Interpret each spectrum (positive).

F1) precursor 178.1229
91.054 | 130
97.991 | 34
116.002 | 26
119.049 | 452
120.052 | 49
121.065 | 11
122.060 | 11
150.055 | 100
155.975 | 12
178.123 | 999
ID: Ion formula C11H16NO+; adduct and structure open. (p = 0.96). Retention time: 2.0 min.
Peak formulas, by exact mass: m/z 91.054 C7H7+ (loss of C4H9NO); m/z 119.049 C8H7O+ (loss of C3H9N); m/z 178.123 precursor

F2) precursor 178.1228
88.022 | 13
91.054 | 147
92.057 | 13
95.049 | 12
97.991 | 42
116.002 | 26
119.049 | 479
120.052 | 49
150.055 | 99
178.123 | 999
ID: Ion formula C11H16NO+; adduct and structure open. (p = 0.96). Retention time: 2.1 min.
Peak formulas, by exact mass: m/z 91.054 C7H7+ (loss of C4H9NO); m/z 119.049 C8H7O+ (loss of C3H9N); m/z 178.123 precursor

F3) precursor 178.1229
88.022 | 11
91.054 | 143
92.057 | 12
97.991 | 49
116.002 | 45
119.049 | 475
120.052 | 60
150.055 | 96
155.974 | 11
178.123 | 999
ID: Ion formula C11H16NO+; adduct and structure open. (p = 0.96). Retention time: 2.2 min.
Peak formulas, by exact mass: m/z 91.054 C7H7+ (loss of C4H9NO); m/z 119.049 C8H7O+ (loss of C3H9N); m/z 178.123 precursor

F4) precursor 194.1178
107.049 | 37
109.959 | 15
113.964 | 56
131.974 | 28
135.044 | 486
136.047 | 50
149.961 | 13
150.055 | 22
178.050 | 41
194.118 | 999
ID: Ion formula C11H16NO2+; adduct and structure open. (p = 0.99). Retention time: 2.1 min.
Peak formulas, by exact mass: m/z 107.049 C7H7O+ (loss of C4H9NO); m/z 135.044 C8H7O2+ (loss of C3H9N); m/z 150.055 C8H8NO2+ (loss of C3H8); m/z 194.118 precursor

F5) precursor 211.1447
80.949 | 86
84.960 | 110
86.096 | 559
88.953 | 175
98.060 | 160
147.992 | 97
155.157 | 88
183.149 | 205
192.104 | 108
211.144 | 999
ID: Ion C11H19N2O2+, likely [M+H]+ of C11H18N2O2; structure open. (p = 0.95). Retention time: 2.0 min.
Peak formulas, by exact mass: m/z 86.096 C5H12N+ (loss of C6H7NO2); m/z 98.060 C5H8NO+ (loss of C6H11NO); m/z 183.149 C10H19N2O+ (loss of CO); m/z 211.144 precursor
Candidates for C11H18N2O2 [M+H]+, with the chance of each: Cyclo(proline-leucine), CC(C)CC1NC(=O)C2CCCN2C1=O, p=0.11; not listed, p=0.89

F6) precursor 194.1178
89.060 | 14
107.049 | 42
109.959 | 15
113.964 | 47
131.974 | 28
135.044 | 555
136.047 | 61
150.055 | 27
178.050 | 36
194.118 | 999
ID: Ion formula C11H16NO2+; adduct and structure open. (p = 0.99). Retention time: 2.0 min.
Peak formulas, by exact mass: m/z 107.049 C7H7O+ (loss of C4H9NO); m/z 135.044 C8H7O2+ (loss of C3H9N); m/z 150.055 C8H8NO2+ (loss of C3H8); m/z 194.118 precursor

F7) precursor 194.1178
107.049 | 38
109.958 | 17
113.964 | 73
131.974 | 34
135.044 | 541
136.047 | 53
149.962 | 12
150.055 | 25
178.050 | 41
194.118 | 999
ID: Ion formula C11H16NO2+; adduct and structure open. (p = 0.99). Retention time: 2.3 min.
Peak formulas, by exact mass: m/z 107.049 C7H7O+ (loss of C4H9NO); m/z 135.044 C8H7O2+ (loss of C3H9N); m/z 150.055 C8H8NO2+ (loss of C3H8); m/z 194.118 precursor

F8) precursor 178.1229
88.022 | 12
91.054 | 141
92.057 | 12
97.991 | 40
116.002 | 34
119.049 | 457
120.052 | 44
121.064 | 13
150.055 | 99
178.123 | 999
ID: Ion formula C11H16NO+; adduct and structure open. (p = 0.96). Retention time: 2.3 min.
Peak formulas, by exact mass: m/z 91.054 C7H7+ (loss of C4H9NO); m/z 119.049 C8H7O+ (loss of C3H9N); m/z 178.123 precursor

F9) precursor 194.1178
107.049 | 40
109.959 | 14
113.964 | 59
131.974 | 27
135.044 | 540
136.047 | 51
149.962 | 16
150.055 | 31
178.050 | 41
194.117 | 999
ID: Ion formula C11H16NO2+; adduct and structure open. (p = 0.99). Retention time: 2.2 min.
Peak formulas, by exact mass: m/z 107.049 C7H7O+ (loss of C4H9NO); m/z 135.044 C8H7O2+ (loss of C3H9N); m/z 150.055 C8H8NO2+ (loss of C3H8); m/z 194.117 precursor

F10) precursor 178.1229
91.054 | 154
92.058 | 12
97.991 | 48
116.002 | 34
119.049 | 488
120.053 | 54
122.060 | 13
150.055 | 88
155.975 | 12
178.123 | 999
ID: Ion formula C11H16NO+; adduct and structure open. (p = 0.96). Retention time: 2.3 min.
Peak formulas, by exact mass: m/z 91.054 C7H7+ (loss of C4H9NO); m/z 119.049 C8H7O+ (loss of C3H9N); m/z 178.123 precursor

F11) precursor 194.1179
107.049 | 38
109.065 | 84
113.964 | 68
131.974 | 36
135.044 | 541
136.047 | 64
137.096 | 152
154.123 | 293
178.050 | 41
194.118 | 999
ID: Ion formula C11H16NO2+; adduct and structure open. (p = 0.99). Retention time: 2.4 min.
Peak formulas, by exact mass: m/z 107.049 C7H7O+ (loss of C4H9NO); m/z 109.065 C7H9O+ (loss of C4H7NO); m/z 135.044 C8H7O2+ (loss of C3H9N); m/z 137.096 C9H13O+ (loss of C2H3NO); m/z 194.118 precursor

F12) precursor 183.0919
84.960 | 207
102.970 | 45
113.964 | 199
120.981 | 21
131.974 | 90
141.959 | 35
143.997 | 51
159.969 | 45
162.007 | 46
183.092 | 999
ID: No confident match or formula. Retention time: 2.2 min.

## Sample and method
Listed for the study as a whole: Zea mays, Bacillus subtilis
Instrument: Q-Exactive
Preparation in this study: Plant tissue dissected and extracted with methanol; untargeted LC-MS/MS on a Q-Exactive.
Run details: extract: methanol
Data set: Corn-Bacillus Interaction V
Accession: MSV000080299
